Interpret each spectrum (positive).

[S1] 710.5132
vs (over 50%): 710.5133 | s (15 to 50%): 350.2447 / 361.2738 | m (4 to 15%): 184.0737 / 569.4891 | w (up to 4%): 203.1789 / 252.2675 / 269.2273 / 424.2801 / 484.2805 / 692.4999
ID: Assigned ions: 692.4999 C40H71NO6P+, 484.2805 C25H43NO6P+, 424.2801 C20H43NO6P+, 361.2738 C23H37O3+, 203.1789 C15H23+, 184.0737 C5H15NO4P+. Ion formula C40H73NO7P+; adduct and structure open. Class: Glycerophospholipids. RT = 378 s

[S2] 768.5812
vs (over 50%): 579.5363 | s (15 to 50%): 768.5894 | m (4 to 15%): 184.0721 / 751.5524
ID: C40H83NO10P+; most likely C40H79O10P as [M+NH4]+. No structure assigned. Class: Glycerophospholipids. RT = 381 s

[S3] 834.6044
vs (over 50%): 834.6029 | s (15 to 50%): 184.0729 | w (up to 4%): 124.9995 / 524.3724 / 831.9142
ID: PC 40:6, C48H84NO8P, [M+H]+; phosphatidylcholine by its class-specific fragments. RT = 414 s

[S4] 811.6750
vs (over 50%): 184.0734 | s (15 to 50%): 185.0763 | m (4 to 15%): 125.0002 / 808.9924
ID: sphingomyelin; SM 42:3;O2; C47H91N2O6P; [M+H]+. RT = 425 s

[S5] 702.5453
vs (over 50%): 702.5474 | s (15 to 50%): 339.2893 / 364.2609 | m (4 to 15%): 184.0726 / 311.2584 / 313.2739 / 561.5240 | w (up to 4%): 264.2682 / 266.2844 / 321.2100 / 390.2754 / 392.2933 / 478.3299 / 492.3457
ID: Ion formula C39H77NO7P+; adduct and structure open. Class: Glycerophospholipids. RT = 438 s

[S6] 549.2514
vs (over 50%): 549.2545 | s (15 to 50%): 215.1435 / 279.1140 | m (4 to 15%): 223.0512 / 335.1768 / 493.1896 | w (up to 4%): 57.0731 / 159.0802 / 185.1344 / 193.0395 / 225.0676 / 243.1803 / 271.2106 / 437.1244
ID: C29H43O6P2+; most likely C29H42O6P2 as [M+H]+. No structure assigned. Class: Benzene and substituted derivatives. RT = 438 s.
Ranked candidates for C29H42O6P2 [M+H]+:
43% CC(C)(C)c1ccc(OP2OCC3(CO2)COP(Oc2ccc(C(C)(C)C)cc2C(C)(C)C)OC3)cc1
32% CC(C)(C)c1ccc(OP2OCC3(COP(Oc4ccccc4C(C)(C)C)OC3)CO2)c(C(C)(C)C)c1
25% not listed

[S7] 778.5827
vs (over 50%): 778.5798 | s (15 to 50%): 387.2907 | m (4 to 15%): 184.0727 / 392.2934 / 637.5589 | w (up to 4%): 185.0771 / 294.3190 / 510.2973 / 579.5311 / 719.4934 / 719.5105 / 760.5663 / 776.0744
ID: Ion formula C45H81NO7P+; adduct and structure open. Class: Glycerophospholipids. RT = 442 s

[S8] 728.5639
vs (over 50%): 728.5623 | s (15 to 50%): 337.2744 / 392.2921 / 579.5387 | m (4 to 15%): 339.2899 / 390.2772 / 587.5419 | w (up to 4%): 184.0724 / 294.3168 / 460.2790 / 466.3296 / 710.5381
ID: Fragments: 587.5419 C39H71O3+, 339.2899 C21H39O3+, 337.2744 C21H37O3+, 294.3168 C20H40N+. Lipid PE O-36:3 (C41H78NO7P, [M+H]+); chains and positions are not fixed. RT = 444 s

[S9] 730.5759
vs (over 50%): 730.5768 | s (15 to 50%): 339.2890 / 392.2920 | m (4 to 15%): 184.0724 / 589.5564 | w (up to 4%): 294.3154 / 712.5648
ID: Ion formula C41H81NO7P+; adduct and structure open. Class: Glycerophospholipids. RT = 466 s

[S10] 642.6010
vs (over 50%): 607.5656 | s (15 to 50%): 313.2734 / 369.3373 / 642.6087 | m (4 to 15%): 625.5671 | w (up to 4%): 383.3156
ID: DG 16:0_20:0, C39H76O5, [M+NH4]+; diacylglycerol by its class-specific fragments. RT = 511 s

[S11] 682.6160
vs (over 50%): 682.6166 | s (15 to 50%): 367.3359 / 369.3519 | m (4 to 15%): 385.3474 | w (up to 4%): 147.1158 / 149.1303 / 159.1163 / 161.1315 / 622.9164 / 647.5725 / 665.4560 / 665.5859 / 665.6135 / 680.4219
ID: Lipid CE 18:2;O (C45H76O3, [M+NH4]+); chains and positions are not fixed. RT = 593 s

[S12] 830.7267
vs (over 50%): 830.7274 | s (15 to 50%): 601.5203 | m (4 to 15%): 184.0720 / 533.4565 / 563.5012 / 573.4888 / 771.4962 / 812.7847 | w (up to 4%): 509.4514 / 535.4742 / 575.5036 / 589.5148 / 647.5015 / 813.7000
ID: Peaks explained: 601.5203 C39H69O4+, 573.4888 C37H65O4+, 533.4565 C34H61O4+. Tentative composition C52H96NO6+. RT = 596 s

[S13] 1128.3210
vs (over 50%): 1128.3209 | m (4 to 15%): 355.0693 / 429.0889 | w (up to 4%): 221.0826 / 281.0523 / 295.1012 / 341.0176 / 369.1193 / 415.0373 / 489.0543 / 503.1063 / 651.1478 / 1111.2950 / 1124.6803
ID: Not annotated. RT = 609 s

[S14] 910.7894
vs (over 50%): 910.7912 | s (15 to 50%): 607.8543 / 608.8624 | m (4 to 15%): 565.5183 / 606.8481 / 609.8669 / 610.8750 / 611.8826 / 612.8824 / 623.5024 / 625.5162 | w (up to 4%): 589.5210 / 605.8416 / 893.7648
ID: Assigned ions: 625.5162 C41H69O4+, 565.5183 C36H69O4+. Lipid: TG 55:6 (C58H100O6, [M+NH4]+). RT = 622 s

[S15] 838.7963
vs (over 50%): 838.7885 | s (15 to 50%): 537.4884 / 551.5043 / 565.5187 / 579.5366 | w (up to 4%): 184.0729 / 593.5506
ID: Fragment formulas: 579.5366 C37H71O4+, 565.5187 C36H69O4+, 537.4884 C34H65O4+. Tentative composition C52H104NO6+. RT = 641 s

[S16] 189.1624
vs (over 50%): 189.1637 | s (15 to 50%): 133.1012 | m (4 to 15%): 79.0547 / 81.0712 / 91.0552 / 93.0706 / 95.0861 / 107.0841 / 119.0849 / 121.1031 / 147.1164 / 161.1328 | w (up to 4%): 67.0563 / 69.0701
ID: Assigned ions: 133.1012 C10H13+, 107.0841 C8H11+, 91.0552 C7H7+, 79.0547 C6H7+. Ion formula C14H21+; adduct and structure open. RT = 643 s

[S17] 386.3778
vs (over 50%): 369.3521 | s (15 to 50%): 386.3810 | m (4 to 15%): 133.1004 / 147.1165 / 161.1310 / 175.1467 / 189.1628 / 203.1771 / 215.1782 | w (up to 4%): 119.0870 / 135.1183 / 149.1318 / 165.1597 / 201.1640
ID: Ion formula C27H48N+; adduct and structure open. Class: Steroids and steroid derivatives. RT = 644 s

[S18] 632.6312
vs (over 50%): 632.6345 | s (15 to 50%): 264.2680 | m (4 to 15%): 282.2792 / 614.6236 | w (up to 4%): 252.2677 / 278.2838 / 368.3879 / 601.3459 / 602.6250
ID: Main product ions: 614.6236 C42H80NO+, 264.2680 C18H34N+. C42H82NO2+; most likely C42H83NO3 as [M+H-H2O]+. No structure assigned. Class: Sphingolipids. RT = 647 s

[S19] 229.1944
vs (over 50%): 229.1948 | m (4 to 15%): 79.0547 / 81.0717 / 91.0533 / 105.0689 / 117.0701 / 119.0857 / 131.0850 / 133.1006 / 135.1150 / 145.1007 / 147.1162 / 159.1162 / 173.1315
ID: Fragments: 173.1315 C13H17+, 147.1162 C11H15+, 133.1006 C10H13+. Ion formula C17H25+; adduct and structure open. RT = 658 s

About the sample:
Organism: Ovis aries
Study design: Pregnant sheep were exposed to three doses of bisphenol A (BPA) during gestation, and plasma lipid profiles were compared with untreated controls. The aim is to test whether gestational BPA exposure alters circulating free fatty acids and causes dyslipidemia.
Treatment: gestational BPA
Dose: medium
Material: plasma
Dataset: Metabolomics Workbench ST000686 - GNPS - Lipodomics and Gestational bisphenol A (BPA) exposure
